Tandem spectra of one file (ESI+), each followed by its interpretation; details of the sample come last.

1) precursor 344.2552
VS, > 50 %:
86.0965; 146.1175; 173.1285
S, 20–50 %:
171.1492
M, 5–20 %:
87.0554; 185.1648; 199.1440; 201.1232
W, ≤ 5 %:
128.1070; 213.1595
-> Fragment formulas: 173.1285 C8H17N2O2+, 86.0965 C5H12N+. Likely formula C17H33N3O4 ([M+H]+, ion C17H34N3O4+). Class: Polypeptides. RT = 2.7 min

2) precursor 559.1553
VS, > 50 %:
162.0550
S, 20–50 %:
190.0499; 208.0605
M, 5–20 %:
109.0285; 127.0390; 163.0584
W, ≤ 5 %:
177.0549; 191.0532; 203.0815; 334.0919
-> Not annotated. RT = 2.6 min

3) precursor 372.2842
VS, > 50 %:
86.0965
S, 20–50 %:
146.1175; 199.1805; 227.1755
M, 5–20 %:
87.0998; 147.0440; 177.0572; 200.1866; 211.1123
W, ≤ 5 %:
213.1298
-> Fragment formulas: 227.1755 C12H23N2O2+, 199.1805 C11H23N2O+, 146.1175 C7H16NO2+, 86.0965 C5H12N+. Likely formula C19H37N3O4 ([M+H]+, ion C19H38N3O4+). RT = 3.2 min

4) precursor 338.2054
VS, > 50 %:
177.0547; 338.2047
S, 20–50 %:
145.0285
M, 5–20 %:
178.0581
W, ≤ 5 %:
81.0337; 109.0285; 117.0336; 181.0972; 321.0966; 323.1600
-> Likely formula C15H29N3O4 ([M+Na]+, ion C15H29N3NaO4+). This ion alone may not settle the call. RT = 2.8 min

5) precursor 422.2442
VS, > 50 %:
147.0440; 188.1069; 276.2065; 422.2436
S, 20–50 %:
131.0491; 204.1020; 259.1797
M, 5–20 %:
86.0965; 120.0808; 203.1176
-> Fragment formulas: 276.2065 C16H26N3O+, 204.1020 C12H14NO2+, 188.1069 C12H14NO+, 147.0440 C9H7O2+. Likely formula C25H31N3O3 ([M+H]+, ion C25H32N3O3+). RT = 2.9 min

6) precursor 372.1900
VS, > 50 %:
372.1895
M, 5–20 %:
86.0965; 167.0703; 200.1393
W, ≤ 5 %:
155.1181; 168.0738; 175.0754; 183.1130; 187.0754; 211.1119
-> Likely formula C18H27N3O4 ([M+Na]+, ion C18H27N3NaO4+). This ion alone may not settle the call. RT = 2.6 min

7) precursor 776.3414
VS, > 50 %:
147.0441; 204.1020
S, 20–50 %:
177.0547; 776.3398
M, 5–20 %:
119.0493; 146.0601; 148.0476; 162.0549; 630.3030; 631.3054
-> Assigned ions: 204.1020 C12H14NO2+, 147.0441 C9H7O2+. Likely formula C41H49N3O12 ([M+H]+, ion C41H50N3O12+). RT = 2.8 min

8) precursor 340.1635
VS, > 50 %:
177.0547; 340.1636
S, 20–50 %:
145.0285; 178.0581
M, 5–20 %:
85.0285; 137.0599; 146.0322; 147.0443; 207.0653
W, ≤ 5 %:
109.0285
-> Likely formula C17H23N3O3 ([M+Na]+, ion C17H23N3NaO3+). Class: Carboxylic acids and derivatives. This ion alone may not settle the call. RT = 2.7 min

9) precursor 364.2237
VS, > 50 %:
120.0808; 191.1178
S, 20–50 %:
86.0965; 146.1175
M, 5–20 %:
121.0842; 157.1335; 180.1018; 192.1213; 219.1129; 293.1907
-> Main product ions: 191.1178 C11H15N2O+, 146.1175 C7H16NO2+, 120.0808 C8H10N+. Likely formula C19H29N3O4 ([M+H]+, ion C19H30N3O4+). Class: Polypeptides. RT = 3.0 min.
Structure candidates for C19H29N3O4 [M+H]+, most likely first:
  COC(=O)C(CC(C)C)NC(=O)C(Cc1ccccc1)NC(=O)C(C)N (in silico) 14%
  none of these 86%

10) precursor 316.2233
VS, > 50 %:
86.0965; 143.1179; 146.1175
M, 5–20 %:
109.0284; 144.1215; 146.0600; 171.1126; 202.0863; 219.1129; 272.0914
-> Peaks explained: 146.1175 C7H16NO2+, 86.0965 C5H12N+. Likely formula C15H29N3O4 ([M+H]+, ion C15H30N3O4+). RT = 2.8 min

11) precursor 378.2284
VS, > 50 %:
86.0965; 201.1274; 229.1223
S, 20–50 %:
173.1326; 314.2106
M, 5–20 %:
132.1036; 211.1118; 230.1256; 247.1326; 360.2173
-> Likely formula C21H31NO5 ([M+H]+, ion C21H32NO5+). RT = 3.1 min

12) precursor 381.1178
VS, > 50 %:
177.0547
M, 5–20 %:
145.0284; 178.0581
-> Assigned ions: 177.0547 C10H9O3+, 145.0284 C9H5O2+. The ion is C18H21O9+. Class: Cinnamic acids and derivatives. RT = 3.2 min

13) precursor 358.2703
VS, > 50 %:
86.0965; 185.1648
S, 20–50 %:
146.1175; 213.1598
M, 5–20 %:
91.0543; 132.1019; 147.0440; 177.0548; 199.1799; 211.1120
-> Fragment formulas: 185.1648 C10H21N2O+, 86.0965 C5H12N+. Likely formula C18H35N3O4 ([M+H]+, ion C18H36N3O4+). Class: Polypeptides. RT = 3.0 min

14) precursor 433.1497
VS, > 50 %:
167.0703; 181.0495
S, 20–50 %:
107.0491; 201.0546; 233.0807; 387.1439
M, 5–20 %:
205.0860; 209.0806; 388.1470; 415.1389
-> Peaks explained: 387.1439 C21H23O7+, 233.0807 C13H13O4+, 201.0546 C12H9O3+, 181.0495 C9H9O4+, 167.0703 C9H11O3+, 107.0491 C7H7O+. Likely formula C22H24O9 ([M+H]+, ion C22H25O9+). RT = 3.0 min.
Structure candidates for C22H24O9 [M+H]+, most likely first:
  COc1cc(CC2C(=O)OCC2C(=O)c2cc(OC)c(O)c(OC)c2)cc(OC)c1O (in silico) 8%
  COc1cc(C2OC(=O)C3C(c4cc(OC)c(O)c(OC)c4)OCC23)cc(OC)c1O (in silico) 4%
  COc1cc(CC2COC(=O)C2C(=O)c2cc(OC)c(O)c(OC)c2)cc(OC)c1O (in silico) 3%
  none of these 85%

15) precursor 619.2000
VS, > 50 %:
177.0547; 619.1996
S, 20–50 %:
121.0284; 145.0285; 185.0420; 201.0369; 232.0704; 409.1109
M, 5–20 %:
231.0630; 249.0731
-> Assigned ions: 201.0369 C6H10NaO6+, 185.0420 C6H10NaO5+, 177.0547 C10H9O3+, 121.0284 C7H5O2+. Likely formula C28H36O14 ([M+Na]+, ion C28H36NaO14+). RT = 2.6 min

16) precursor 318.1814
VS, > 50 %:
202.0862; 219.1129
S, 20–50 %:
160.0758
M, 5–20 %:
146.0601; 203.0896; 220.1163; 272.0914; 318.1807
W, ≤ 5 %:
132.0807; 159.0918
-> Main product ions: 219.1129 C12H15N2O2+, 202.0862 C12H12NO2+, 160.0758 C10H10NO+. Likely formula C17H23N3O3 ([M+H]+, ion C17H24N3O3+). Class: Carboxylic acids and derivatives. RT = 2.7 min.
Structure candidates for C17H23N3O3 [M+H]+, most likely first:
  COC(=O)C(Cc1c[nH]c2ccccc12)NC(=O)C(N)C(C)C (in silico) 20%
  none of these 80%

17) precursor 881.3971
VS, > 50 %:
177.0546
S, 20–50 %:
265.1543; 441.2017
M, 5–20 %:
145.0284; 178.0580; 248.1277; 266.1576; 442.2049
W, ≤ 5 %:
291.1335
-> Main product ions: 441.2017 C24H29N2O6+, 265.1543 C14H21N2O3+, 177.0546 C10H9O3+, 145.0284 C9H5O2+. The ion is C48H57N4O12+. Class: Cinnamic acids and derivatives. RT = 3.2 min.
Structure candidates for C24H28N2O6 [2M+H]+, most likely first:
  Diferuloyl putrescine, COc1cc(C=CC(=O)NCCCCNC(=O)C=Cc2ccc(O)c(OC)c2)ccc1O 30%
  none of these 70%

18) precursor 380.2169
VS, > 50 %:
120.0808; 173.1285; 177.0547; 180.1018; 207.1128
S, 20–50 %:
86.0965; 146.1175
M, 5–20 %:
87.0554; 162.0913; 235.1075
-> Fragment formulas: 207.1128 C11H15N2O2+, 120.0808 C8H10N+. Likely formula C19H29N3O5 ([M+H]+, ion C19H30N3O5+). RT = 2.9 min.
Structure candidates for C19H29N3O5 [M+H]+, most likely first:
  COC(=O)C(CC(C)C)NC(=O)C(Cc1ccccc1)NC(=O)C(N)CO (in silico) 14%
  CCC(C)C(NC(=O)C(Cc1ccccc1)NC(=O)C(N)CO)C(=O)OC (in silico) 9%
  none of these 77%

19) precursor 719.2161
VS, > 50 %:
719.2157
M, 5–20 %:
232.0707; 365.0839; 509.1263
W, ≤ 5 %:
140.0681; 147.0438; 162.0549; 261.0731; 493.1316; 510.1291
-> Assigned ions: 365.0839 C15H18NaO9+, 261.0731 C12H14NaO5+, 147.0438 C9H7O2+. Likely formula C32H40O17 ([M+Na]+, ion C32H40NaO17+). RT = 2.8 min

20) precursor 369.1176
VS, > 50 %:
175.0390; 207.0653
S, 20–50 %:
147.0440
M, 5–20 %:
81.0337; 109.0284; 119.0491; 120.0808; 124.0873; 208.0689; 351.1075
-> Main product ions: 351.1075 C17H19O8+, 207.0653 C11H11O4+, 175.0390 C10H7O3+, 147.0440 C9H7O2+, 119.0491 C8H7O+, 81.0337 C5H5O+. The ion is C17H21O9+. Class: Cinnamic acids and derivatives. RT = 2.7 min

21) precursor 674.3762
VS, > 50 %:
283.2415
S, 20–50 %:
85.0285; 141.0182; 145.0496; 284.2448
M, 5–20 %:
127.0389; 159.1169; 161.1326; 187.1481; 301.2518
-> Likely formula C33H52O13 ([M+NH4]+, ion C33H56NO13+). Class: Steroids and steroid derivatives. RT = 3.3 min

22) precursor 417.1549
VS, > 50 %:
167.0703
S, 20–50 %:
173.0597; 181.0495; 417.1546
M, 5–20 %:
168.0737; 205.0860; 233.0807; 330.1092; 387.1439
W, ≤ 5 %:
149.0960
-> Main product ions: 387.1439 C21H23O7+, 233.0807 C13H13O4+, 205.0860 C12H13O3+, 181.0495 C9H9O4+, 173.0597 C11H9O2+, 167.0703 C9H11O3+. The ion is C22H25O8+. RT = 2.8 min.
Structure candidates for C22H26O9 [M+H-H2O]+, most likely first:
  Ciwujiatone, COc1cc(C(=O)C2COC(c3cc(OC)c(O)c(OC)c3)C2CO)cc(OC)c1O 31%
  none of these 69%

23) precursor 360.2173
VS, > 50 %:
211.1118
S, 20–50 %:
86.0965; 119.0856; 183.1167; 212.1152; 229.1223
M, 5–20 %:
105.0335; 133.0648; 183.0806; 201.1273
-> Fragment formulas: 211.1118 C15H15O+, 119.0856 C9H11+, 86.0965 C5H12N+. Tentative composition C21H30NO4+. RT = 3.1 min

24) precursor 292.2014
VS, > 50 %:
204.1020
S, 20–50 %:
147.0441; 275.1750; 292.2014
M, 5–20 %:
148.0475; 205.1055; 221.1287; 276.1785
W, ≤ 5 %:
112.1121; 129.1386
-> Fragment formulas: 275.1750 C16H23N2O2+, 221.1287 C12H17N2O2+, 204.1020 C12H14NO2+, 147.0441 C9H7O2+. The ion is C16H26N3O2+. Possibly formed in the source. RT = 2.6 min

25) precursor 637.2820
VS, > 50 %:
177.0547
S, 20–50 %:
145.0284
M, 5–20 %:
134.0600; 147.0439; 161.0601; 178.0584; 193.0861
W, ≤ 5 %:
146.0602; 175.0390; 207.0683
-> No annotation. RT = 3.1 min

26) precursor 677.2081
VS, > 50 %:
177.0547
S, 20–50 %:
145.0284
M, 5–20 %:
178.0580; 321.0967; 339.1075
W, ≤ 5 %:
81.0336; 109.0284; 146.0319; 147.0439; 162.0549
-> Fragment formulas: 339.1075 C16H19O8+, 321.0967 C16H17O7+, 177.0547 C10H9O3+, 145.0284 C9H5O2+. helonioside A, COc1cc(C=CC(=O)OCC2OC(CO)(OC3OC(CO)C(O)C(O)C3O)C(OC(=O)C=Cc3ccc(O)c(OC)c3)C2O)ccc1O or a close isomer (C32H38O17, [M+H-H2O]+). Class: Cinnamic acids and derivatives. RT = 2.8 min

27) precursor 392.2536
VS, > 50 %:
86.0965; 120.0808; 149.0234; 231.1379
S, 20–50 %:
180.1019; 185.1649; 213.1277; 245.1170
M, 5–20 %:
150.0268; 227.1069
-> Likely formula C21H33N3O4 ([M+H]+, ion C21H34N3O4+). Class: Polypeptides. RT = 3.2 min.
Structure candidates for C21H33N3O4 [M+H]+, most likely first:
  COC(=O)C(Cc1ccccc1)NC(=O)C(NC(=O)C(N)CC(C)C)C(C)C (in silico) 11%
  none of these 89%

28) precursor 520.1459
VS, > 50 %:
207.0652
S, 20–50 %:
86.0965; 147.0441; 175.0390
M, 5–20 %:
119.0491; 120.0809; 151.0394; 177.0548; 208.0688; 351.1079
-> Assigned ions: 207.0652 C11H11O4+, 175.0390 C10H7O3+. The ion is C24H26NO12+. RT = 2.8 min

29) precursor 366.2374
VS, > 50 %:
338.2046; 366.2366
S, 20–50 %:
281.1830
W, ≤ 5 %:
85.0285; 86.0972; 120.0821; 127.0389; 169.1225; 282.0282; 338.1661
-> Likely formula C17H33N3O4 ([M+Na]+, ion C17H33N3NaO4+). Class: Polypeptides. This ion alone may not settle the call. RT = 2.7 min

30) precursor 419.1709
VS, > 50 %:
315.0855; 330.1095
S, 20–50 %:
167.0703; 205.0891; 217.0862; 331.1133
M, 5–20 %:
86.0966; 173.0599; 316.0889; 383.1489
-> Fragment formulas: 330.1095 C16H16N3O5+, 205.0891 C10H10FN4+. Best formula C20H23FN4O5 as [M+H]+; not identified further. RT = 2.7 min

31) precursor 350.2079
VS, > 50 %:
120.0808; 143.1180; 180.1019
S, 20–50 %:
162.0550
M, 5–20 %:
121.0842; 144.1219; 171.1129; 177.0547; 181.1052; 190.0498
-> Assigned ions: 180.1019 C10H14NO2+, 177.0547 C10H9O3+, 171.1129 C8H15N2O2+, 162.0550 C9H8NO2+, 143.1180 C7H15N2O+, 120.0808 C8H10N+. Likely formula C18H27N3O4 ([M+H]+, ion C18H28N3O4+). RT = 2.6 min.
Structure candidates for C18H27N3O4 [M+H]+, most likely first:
  COC(=O)C(Cc1ccccc1)NC(=O)C(NC(=O)C(C)N)C(C)C (in silico) 14%
  none of these 86%

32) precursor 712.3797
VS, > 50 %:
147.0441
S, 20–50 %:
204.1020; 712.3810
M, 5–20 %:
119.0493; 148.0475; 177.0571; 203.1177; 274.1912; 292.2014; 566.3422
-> Formula only (level 4): C40H47F2N7O3, [M+H]+. RT = 3.2 min

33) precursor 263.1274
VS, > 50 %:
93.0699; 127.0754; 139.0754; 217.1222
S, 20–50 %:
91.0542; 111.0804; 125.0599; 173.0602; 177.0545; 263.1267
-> Fragment formulas: 217.1222 C14H17O2+, 139.0754 C8H11O2+, 127.0754 C7H11O2+, 93.0699 C7H9+. The ion is C15H19O4+. RT = 2.9 min

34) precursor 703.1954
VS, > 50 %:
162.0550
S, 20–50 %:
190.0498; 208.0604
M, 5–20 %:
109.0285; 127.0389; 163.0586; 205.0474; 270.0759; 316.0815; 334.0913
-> No confident match or formula. RT = 2.6 min

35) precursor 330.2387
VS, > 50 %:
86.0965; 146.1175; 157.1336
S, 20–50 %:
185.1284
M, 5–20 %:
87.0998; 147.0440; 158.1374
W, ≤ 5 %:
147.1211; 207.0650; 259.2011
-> Assigned ions: 185.1284 C9H17N2O2+, 157.1336 C8H17N2O+, 146.1175 C7H16NO2+, 86.0965 C5H12N+. Likely formula C16H31N3O4 ([M+H]+, ion C16H32N3O4+). Class: Polypeptides. RT = 2.8 min

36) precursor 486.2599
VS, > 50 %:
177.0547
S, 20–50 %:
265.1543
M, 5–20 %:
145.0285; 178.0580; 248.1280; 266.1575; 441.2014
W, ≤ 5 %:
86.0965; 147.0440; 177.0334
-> No annotation. RT = 3.1 min

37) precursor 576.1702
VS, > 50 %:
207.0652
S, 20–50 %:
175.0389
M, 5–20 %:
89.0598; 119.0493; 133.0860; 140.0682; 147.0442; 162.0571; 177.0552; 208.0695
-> Assigned ions: 207.0652 C11H11O4+, 177.0552 C10H9O3+, 175.0389 C10H7O3+, 147.0442 C9H7O2+, 119.0493 C8H7O+, 89.0598 C4H9O2+. The ion is C27H30NO13+. RT = 3.0 min

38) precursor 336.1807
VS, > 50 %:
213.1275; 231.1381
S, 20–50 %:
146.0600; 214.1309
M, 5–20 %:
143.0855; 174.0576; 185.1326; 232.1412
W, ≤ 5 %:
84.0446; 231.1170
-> The ion is C18H26NO5+. RT = 3.2 min

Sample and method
Source: Zea mays with Bacillus subtilis
Mass spectrometer: Q-Exactive
Preparation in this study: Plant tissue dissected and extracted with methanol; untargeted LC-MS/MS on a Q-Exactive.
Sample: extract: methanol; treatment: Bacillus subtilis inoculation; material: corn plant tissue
Dataset: Corn-Bacillus Interaction V
Keywords: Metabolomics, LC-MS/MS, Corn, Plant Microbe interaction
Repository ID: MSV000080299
